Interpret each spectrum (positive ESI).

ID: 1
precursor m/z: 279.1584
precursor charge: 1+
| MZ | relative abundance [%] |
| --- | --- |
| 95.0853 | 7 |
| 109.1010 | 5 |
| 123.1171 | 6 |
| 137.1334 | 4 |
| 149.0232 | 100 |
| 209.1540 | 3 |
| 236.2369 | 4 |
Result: Tentative: Dibutyl phthalate (C16H22O4, [M+H]+), C(C)CCOC(=O)c1ccccc1C(=O)OCCCC, or a close isomer. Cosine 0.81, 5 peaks. Retention 372 s.

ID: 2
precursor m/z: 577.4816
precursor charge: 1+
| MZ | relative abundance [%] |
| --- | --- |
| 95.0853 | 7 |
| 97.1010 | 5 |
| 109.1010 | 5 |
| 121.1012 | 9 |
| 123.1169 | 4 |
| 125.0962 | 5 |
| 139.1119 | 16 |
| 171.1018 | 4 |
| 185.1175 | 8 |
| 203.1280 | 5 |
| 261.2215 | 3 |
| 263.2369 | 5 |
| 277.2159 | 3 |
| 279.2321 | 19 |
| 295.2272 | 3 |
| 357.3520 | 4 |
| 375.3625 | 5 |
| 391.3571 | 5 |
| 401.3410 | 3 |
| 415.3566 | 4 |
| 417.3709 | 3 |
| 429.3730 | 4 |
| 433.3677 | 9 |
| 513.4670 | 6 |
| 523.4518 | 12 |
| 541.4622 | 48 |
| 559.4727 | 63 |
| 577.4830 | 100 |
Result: The ion is C36H65O5+. Retention 502 s.

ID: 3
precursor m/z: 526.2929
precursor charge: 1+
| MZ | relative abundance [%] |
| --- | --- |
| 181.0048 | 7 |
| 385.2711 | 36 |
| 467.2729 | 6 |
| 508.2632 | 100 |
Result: Fragments are those of a lysophosphatidylethanolamine. Mass fits LPE 22:6, C27H44NO7P, as [M+H]+. The chain is known only by its carbons and double bonds. Retention 410 s.

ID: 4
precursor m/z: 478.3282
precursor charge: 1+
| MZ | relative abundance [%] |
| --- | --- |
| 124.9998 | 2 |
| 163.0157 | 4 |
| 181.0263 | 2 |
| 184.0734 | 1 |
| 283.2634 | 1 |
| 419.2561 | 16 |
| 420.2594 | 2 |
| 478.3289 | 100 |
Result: The ion is C24H49NO6P+. Retention 455 s.

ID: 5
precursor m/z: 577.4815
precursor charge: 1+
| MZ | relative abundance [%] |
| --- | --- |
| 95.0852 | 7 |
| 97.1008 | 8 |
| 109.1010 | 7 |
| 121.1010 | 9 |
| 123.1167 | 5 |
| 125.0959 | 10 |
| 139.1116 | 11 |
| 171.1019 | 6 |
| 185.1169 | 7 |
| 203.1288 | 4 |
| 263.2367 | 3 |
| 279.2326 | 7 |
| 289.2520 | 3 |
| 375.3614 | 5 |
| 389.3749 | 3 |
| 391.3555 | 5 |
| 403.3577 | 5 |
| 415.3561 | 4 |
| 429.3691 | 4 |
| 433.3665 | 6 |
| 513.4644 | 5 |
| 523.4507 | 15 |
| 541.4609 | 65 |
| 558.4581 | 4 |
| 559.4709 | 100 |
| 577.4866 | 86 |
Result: The ion is C36H65O5+. Retention 548 s.

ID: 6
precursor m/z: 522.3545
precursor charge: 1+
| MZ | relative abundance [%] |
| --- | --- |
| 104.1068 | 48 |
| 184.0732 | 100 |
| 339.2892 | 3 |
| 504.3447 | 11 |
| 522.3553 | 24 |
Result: Level 3: LPC 18:1 | C26H52NO7P | [M+H]+. Double-bond position and branching are not determined. Retention 471 s.

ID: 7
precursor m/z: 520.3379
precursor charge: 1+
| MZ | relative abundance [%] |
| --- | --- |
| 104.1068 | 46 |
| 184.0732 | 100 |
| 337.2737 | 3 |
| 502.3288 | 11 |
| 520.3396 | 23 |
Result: Main product ions: 502.3288 C26H49NO6P+, 184.0732 C5H15NO4P+, 104.1068 C5H14NO+. LPC 18:2, C26H50NO7P, [M+H]+; lysophosphatidylcholine by its class-specific fragments. Retention 416 s.

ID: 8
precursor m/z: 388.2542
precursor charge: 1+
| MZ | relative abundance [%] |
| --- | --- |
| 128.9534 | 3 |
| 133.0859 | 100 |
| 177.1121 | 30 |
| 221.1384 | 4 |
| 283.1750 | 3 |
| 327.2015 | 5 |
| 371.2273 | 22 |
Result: [M+NH4]+ of C16H34O9: Octaethylene glycol, OCCOCCOCCOCCOCCOCCOCCOCCO. Class: Organooxygen compounds. Retention 154 s.
Ranked candidates for C16H34O9 [M+NH4]+: 92% Octaethylene glycol, OCCOCCOCCOCCOCCOCCOCCOCCO | 8% none of these

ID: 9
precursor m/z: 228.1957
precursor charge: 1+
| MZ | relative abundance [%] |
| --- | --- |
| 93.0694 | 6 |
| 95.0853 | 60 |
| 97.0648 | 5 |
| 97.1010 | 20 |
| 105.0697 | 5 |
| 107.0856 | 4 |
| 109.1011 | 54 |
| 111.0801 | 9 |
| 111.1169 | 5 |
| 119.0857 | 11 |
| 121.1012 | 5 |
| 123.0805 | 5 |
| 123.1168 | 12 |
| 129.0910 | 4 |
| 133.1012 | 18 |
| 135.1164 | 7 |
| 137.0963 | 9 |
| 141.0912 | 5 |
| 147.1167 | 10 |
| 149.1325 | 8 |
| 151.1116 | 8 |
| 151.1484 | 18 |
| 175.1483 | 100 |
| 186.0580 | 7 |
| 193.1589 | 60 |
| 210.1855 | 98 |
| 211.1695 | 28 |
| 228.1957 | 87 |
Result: The ion is C13H26NO2+. Retention 209 s.

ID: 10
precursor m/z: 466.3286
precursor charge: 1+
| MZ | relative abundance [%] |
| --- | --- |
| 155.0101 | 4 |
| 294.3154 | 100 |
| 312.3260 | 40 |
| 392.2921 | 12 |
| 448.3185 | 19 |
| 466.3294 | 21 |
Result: Ion C23H49NO6P+, likely [M+H]+ of C23H48NO6P; structure open. Class: Glycerophospholipids. Retention 620 s.

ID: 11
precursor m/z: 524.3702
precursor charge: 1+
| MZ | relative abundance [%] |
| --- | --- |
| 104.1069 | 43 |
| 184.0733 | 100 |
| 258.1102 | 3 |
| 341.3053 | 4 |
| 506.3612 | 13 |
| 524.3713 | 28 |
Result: Lipid: LPC 18:0 (C26H54NO7P, [M+H]+). Retention 545 s.

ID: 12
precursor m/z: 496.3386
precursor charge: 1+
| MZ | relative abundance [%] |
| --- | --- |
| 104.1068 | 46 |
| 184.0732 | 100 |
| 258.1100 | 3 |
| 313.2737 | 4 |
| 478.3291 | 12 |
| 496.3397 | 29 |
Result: [M+H]+ of LPC 16:0, C24H50NO7P (rule-based lipid annotation). Retention 452 s.

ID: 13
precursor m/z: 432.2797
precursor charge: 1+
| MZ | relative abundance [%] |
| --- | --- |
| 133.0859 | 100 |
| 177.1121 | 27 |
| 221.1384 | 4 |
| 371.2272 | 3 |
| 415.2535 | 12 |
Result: [M+NH4]+ of C18H38O10: Nonaethylene glycol, OCCOCCOCCOCCOCCOCCOCCOCCOCCO. Retention 141 s.
Ranked candidates for C18H38O10 [M+NH4]+: 92% Nonaethylene glycol, OCCOCCOCCOCCOCCOCCOCCOCCOCCO | 8% none of these

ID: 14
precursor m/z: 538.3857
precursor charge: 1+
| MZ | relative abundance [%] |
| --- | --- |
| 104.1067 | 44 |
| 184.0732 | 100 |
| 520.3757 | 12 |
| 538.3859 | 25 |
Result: Level 3: LPC 19:0 | C27H56NO7P | [M+H]+. Branching and the place of the chain on the backbone are not determined. Retention 608 s.

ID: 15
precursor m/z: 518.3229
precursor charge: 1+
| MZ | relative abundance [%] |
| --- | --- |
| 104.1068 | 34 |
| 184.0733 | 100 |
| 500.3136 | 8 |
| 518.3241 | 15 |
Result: Level 3: LPC 18:3 | C26H48NO7P | [M+H]+. Retention 368 s.

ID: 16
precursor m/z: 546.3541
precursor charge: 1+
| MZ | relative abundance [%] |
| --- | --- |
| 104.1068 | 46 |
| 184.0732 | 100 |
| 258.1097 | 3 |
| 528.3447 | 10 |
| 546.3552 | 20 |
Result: Fragments are those of a lysophosphatidylcholine. Mass fits LPC 20:3, C28H52NO7P, as [M+H]+. The chain is known only by its carbons and double bonds. Retention 440 s.

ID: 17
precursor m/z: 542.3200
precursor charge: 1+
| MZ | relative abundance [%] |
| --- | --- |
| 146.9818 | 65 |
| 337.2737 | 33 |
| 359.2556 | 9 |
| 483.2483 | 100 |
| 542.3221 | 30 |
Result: Ion C26H50NNaO7P+, likely [M+Na]+ of C26H50NO7P; structure open. Class: Glycerophospholipids. Retention 399 s.

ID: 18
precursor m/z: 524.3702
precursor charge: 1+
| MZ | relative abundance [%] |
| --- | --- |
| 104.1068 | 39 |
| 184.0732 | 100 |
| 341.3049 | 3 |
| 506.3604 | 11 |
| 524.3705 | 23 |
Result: [M+H]+ of LPC 18:0, C26H54NO7P (rule-based lipid annotation). Retention 577 s.

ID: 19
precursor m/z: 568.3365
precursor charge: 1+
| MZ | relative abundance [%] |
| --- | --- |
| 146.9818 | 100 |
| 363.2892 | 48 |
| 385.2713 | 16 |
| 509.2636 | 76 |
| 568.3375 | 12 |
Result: Lipid LPC 20:3 (C28H52NO7P, [M+Na]+); chains and positions are not fixed. Retention 424 s.

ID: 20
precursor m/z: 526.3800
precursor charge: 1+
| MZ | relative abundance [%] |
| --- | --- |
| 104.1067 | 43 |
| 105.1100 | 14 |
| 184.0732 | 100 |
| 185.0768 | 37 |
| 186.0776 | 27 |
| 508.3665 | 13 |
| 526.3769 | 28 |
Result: No confident match or formula. Retention 551 s.

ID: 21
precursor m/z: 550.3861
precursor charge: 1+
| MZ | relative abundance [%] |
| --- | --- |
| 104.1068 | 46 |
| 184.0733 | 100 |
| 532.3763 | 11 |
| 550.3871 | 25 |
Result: LPC 20:1, C28H56NO7P, [M+H]+; lysophosphatidylcholine by its class-specific fragments. Double-bond position and branching are not determined. Retention 563 s.

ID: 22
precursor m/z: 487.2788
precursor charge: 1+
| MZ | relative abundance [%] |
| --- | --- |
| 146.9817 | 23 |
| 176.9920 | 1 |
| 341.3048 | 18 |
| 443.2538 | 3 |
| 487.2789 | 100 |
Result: Ion C23H45NaO7P+, likely [M+Na]+ of C23H45O7P; structure open. Class: Glycerophospholipids. Retention 554 s.
Ranked candidates for C23H45O7P [M+Na]+: 19% CCCCCCCCCCCCCCCCCC(=O)OCC(O)COP1(=O)OCCO1 (in silico) | 81% none of these

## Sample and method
Organism: Homo sapiens
Acquired on: LTQ Velos ETD
Method: LC-MS/MS lipidomics, positive mode
Material: blood plasma
Clinical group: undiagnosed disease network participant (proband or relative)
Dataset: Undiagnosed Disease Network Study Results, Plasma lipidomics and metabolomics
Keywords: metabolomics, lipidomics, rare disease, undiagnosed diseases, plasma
